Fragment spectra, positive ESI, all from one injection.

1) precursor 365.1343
158.0836 <58> (C10H10N2+•)
301.1134 <73>
303.1331 <73> (C16H19N2O4+ (CH2O3 lost))
305.1133 <67> (C15H17N2O5+ (C2H4O2 lost))
319.1278 <188> (C16H19N2O5+ (CH2O2 lost))
321.1466 <63>
329.1100 <79>
329.1481 <52>
333.1099 <59> (C16H17N2O6+ (CH4O lost))
347.0862 <57>
347.1236 <395> (C17H19N2O6+ (H2O lost))
347.1616 <105>
348.1141 <86>
365.1346 <1000> (precursor)
ID: Best ion formula, uncertain: C17H21N2O7+. It comes off at 2.2 min.

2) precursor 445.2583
107.0856 <583> (C8H11+)
109.0649 <645> (C7H9O+)
119.0856 <618> (C9H11+)
121.1012 <678> (C9H13+)
131.0859 <340> (C10H11+)
145.1011 <636> (C11H13+)
159.1175 <657> (C12H15+)
197.1328 <599> (C15H17+)
201.1280 <336> (C14H17O+)
353.2111 <329> (C23H29O3+ (C3H8O3 lost))
367.2254 <647> (C24H31O3+ (C2H6O3 lost))
427.2523 <502>
430.0915 <487>
445.2630 <1000> (precursor)
ID: Ion formula C26H37O6+; adduct and structure open. It comes off at 10.3 min.
Possible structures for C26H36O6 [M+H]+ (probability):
  Preaustinoid B, C=C1C2(C)CC3C4(C)CCC(=O)C(C)(C)C4CCC3(C)C1(C(=O)OC)C(=O)C2(O)C(C)=O, p=8%
  Bufotalin, CC(=O)OC1CC2(O)C3CCC4CC(O)CCC4(C)C3CCC2(C)C1c1ccc(=O)oc1, p=7%
  C=C1CC2C3(C)CCC(=O)C(C)(C)C3CCC2(C)C2(C(=O)OC)C(=O)C(C)OC(=O)C12C, p=5%
  not listed, p=80%

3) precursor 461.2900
81.0699 <179> (C6H9+)
99.0439 <153> (C5H7O2+)
107.0854 <110> (C8H11+)
133.1010 <123> (C10H13+)
143.0859 <105> (C11H11+)
161.0956 <118> (C11H13O+)
175.1123 <142> (C12H15O+)
185.1325 <70> (C14H17+)
199.1115 <255> (C14H15O+)
213.1279 <155> (C15H17O+)
309.1843 <107>
331.1906 <123> (C20H27O4+)
351.2325 <481> (C24H31O2+)
369.2426 <1000> (C24H33O3+ (C3H8O3 lost))
ID: Ion C27H41O6+, likely [M+H]+ of C27H40O6; structure open. It comes off at 10.5 min.

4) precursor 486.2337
257.1186 <480> (C16H17O3+)
271.1329 <543>
285.1120 <521>
299.1275 <724>
313.1432 <493>
317.1390 <521>
331.1541 <605>
341.1385 <495> (C20H21O5+)
359.1492 <796> (C20H23O6+)
387.1394 <490>
391.1757 <686> (C21H27O7+ (C2H9NO3 lost))
419.1680 <1000> (C22H27O8+ (CH9NO2 lost))
437.1818 <913> (C22H29O9+ (CH7NO lost))
451.1966 <694> (C23H31O9+ (H2O + NH3 lost))
ID: Ion C23H36NO10+, likely [M+NH4]+ of C23H32O10; structure open. It comes off at 7.9 min.

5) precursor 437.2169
105.0699 <156> (C8H9+)
109.0647 <162> (C7H9O+)
135.0803 <154> (C9H11O+)
161.0961 <158> (C11H13O+)
243.1379 <165> (C16H19O2+)
257.1535 <173> (C17H21O2+)
267.1377 <175>
285.1479 <218> (C18H21O3+)
299.1638 <192> (C19H23O3+)
313.1794 <156> (C20H25O3+)
327.1588 <199> (C20H23O4+)
345.1693 <215> (C20H25O5+ (C3H8O3 lost))
405.1906 <353> (C22H29O7+ (CH4O lost))
437.2190 <1000> (precursor)
ID: Best ion formula, uncertain: C23H33O8+. It comes off at 9.4 min.

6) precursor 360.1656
177.0909 <292> (C11H13O2+)
201.0909 <280> (C13H13O2+)
205.0859 <281>
219.1016 <536> (C13H15O3+)
237.1123 <299> (C13H17O4+)
247.0964 <457> (C14H15O4+)
261.1130 <349> (C15H17O4+ (CH9NO4 lost))
265.1080 <468> (C14H17O5+ (C2H9NO3 lost))
279.1238 <986> (C15H19O5+ (CH7NO3 lost))
297.0978 <330> (C14H17O7+ (C2H9NO lost))
297.1342 <900> (C15H21O6+ (CH5NO2 lost))
307.1187 <760> (C16H19O6+ (2 H2O + NH3 lost))
325.1295 <1000> (C16H21O7+ (H2O + NH3 lost))
343.1400 <459> (C16H23O8+ (NH3 lost))
ID: Ion C16H26NO8+, likely [M+NH4]+ of C16H22O8; structure open. It comes off at 4.2 min.

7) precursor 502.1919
283.0963 <515>
301.1065 <506>
343.1177 <525> (C19H19O6+)
357.1340 <477> (C20H21O6+)
371.1127 <741> (C20H19O7+)
389.1214 <806> (C20H21O8+)
403.1388 <580> (C21H23O8+ (CH9NO4 lost))
407.1387 <671>
417.1145 <502>
421.1531 <711>
431.1285 <504>
435.1292 <624> (C21H23O10+ (CH9NO2 lost))
449.1407 <835>
467.1559 <1000> (C22H27O11+ (H2O + NH3 lost))
ID: Ion C22H32NO12+, likely [M+NH4]+ of C22H28O12; structure open. It comes off at 4.4 min.
Possible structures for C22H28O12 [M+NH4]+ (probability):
  COC(=O)C12OCC34C(CC(C(C)=O)C(C)(CC(=O)O)C3C(O)C1O)OC(=O)C(OC(C)=O)C24, p=24%
  not listed, p=76%

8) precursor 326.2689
109.1011 <118> (C8H13+)
123.1166 <63> (C9H15+)
127.1116 <207> (C8H15O+)
133.1013 <53> (C10H13+)
152.1067 <54> (C9H14NO+)
168.1382 <425> (C10H18NO+)
179.1435 <49> (C12H19O+)
184.1331 <178> (C10H18NO2+)
200.1643 <1000> (C11H22NO2+)
277.2148 <52> (C18H29O2+ (CH7NO lost))
309.1688 <55>
326.2686 <510> (precursor)
ID: Ion C19H36NO3+, likely [M+H]+ of C19H35NO3; structure open. It comes off at 9.5 min.

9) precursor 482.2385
229.1218 <442> (C15H17O2+)
299.1263 <441>
309.1471 <549>
313.1426 <464>
327.1581 <656>
341.1747 <445> (C21H25O4+)
355.1546 <699> (C21H23O5+)
369.1700 <699> (C22H25O5+)
373.1658 <542> (C21H25O6+)
387.1802 <846> (C22H27O6+ (C2H9NO3 lost))
415.1742 <1000> (C23H27O7+ (CH9NO2 lost))
433.1889 <815>
447.1967 <872>
465.2168 <462>
ID: Ion C24H36NO9+, likely [M+NH4]+ of C24H32O9; structure open. It comes off at 8.2 min.

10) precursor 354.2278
139.0752 <63> (C8H11O2+)
259.1690 <1000> (C17H23O2+ (C2H9NO3 lost))
287.1630 <68> (C18H23O3+ (CH9NO2 lost))
305.1735 <126> (C18H25O4+ (CH7NO lost))
318.2407 <123>
323.1842 <86> (C18H27O5+ (CH5N lost))
ID: Ion C19H32NO5+, likely [M+NH4]+ of C19H28O5; structure open. It comes off at 10.4 min.

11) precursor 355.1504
189.0908 <304> (C12H13O2+)
231.0998 <356>
273.1125 <306>
277.1145 <262>
291.1248 <363>
292.1163 <289> (C15H18NO5+ (CH5NO2 lost))
305.1122 <315> (C15H17N2O5+ (CH6O2 lost))
309.1404 <279>
319.1214 <332>
320.1144 <382> (C16H18NO6+ (H2O + NH3 lost))
323.1240 <586> (C15H19N2O6+ (CH4O lost))
337.1370 <738>
338.1222 <822> (C16H20NO7+ (NH3 lost))
355.1517 <1000> (precursor)
ID: Ion formula C16H23N2O7+; adduct and structure open. Another ion of the same compound would help confirm this. It comes off at 3.4 min.

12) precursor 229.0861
81.0701 <234> (C6H9+)
85.0649 <180>
95.0855 <542>
105.0335 <353> (C7H5O+)
109.1012 <167>
151.0389 <1000> (C8H7O3+ (C6H6 lost))
151.1481 <269>
161.1326 <84>
169.1010 <70>
179.1429 <118>
183.1170 <60>
197.1532 <69>
211.1104 <131>
229.0859 <799> (precursor)
ID: Ion C14H13O3+, likely [M+H]+ of C14H12O3; structure open. Class: Benzene and substituted derivatives. It comes off at 10.0 min.

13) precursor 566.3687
81.0700 <114> (C6H9+)
83.0856 <84> (C6H11+)
95.0853 <119> (C7H11+)
97.1013 <64> (C7H13+)
109.1014 <75> (C8H13+)
121.1011 <69> (C9H13+)
133.1011 <76> (C10H13+)
135.1168 <61> (C10H15+)
147.1170 <62> (C11H15+)
149.0232 <88> (C8H5O3+)
193.0495 <1000> (C10H9O4+)
245.2265 <221> (C18H29+)
255.0859 <257> (C12H15O6+)
263.2372 <186> (C18H31O+)
ID: Ion C31H52NO8+, likely [M+NH4]+ of C31H48O8; structure open. It comes off at 11.3 min.

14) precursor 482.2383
267.1379 <411>
295.1320 <447>
309.1478 <487>
327.1589 <516>
337.1430 <476> (C21H21O4+)
355.1540 <567> (C21H23O5+)
369.1703 <573> (C22H25O5+)
387.1844 <681>
397.1638 <463> (C23H25O6+ (CH11NO3 lost))
401.2015 <431>
415.1797 <665>
433.1935 <553>
447.2028 <1000> (C24H31O8+ (H2O + NH3 lost))
465.2235 <397>
ID: Ion formula C24H36NO9+; adduct and structure open. It comes off at 7.6 min.

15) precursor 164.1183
82.0653 <19> (C5H8N+ (C4H6N2 lost))
106.0650 <17> (C7H8N+ (C2H6N2 lost))
113.9637 <48>
121.0760 <15> (C7H9N2+ (C2H5N lost))
123.0916 <92> (C7H11N2+ (C2H3N lost))
124.0757 <58>
124.0995 <26>
131.9742 <19>
147.0916 <343> (C9H11N2+ (NH3 lost))
164.1182 <1000> (precursor)
ID: Ion C9H14N3+, likely [M+H]+ of C9H13N3; structure open. It comes off at 13.1 min.

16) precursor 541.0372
91.0542 <71> (C7H7+)
168.9648 <173> (C7H6Br+)
208.9601 <85> (C9H6BrO+)
237.0905 <151> (C16H13O2+)
244.9949 <245> (C13H10Br+)
279.1167 <67> (C22H15+)
307.1473 <503>
322.1715 <291>
345.0276 <64> (C21H14Br+)
381.1852 <210>
405.0481 <1000> (C23H18BrO2+)
433.1144 <144> (C26H26BrO+)
461.1100 <672> (C27H26BrO2+ (HBr lost))
541.0333 <338> (precursor)
ID: Ion C27H27Br2O2+, likely [M+H]+ of C27H26Br2O2; structure open. It comes off at 11.0 min.

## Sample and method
Source given for the study: environmental samples
MS platform: Q Exactive
Run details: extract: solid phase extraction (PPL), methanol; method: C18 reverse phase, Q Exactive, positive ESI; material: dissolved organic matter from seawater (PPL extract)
Data set: Lab ETNP 2017 and 2018
